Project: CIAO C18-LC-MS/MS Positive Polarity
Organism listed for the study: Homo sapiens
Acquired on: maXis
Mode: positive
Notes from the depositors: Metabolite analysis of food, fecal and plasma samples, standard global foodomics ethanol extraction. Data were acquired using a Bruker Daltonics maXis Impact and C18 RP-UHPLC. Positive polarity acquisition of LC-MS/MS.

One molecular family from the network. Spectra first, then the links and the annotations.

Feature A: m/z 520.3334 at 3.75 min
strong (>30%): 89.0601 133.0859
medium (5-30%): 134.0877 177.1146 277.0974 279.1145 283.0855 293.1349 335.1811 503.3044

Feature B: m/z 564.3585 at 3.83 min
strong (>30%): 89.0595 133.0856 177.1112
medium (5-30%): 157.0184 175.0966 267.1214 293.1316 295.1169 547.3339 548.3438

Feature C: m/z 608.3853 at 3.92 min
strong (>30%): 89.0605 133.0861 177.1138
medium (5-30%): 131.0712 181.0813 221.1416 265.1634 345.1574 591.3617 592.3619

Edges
B = A +C2H4O (44.0251)
C = B +C2H4O (44.0269)

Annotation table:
B: C24H50O13, [M+NH4]+: dodecaethylene glycol or an isomer (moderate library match). OCCOCCOCCOCCOCCOCCOCCOCCOCCOCCOCCOCCO. (Organooxygen compounds)
A: Composition C22H50NO12+; not identified further. Class: Organooxygen compounds.
C: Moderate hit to HO-PEG13-OH, OCCOCCOCCOCCOCCOCCOCCOCCOCCOCCOCCOCCOCCO; C26H54O14 as [M+NH4]+. The formula is firmer than the structure.
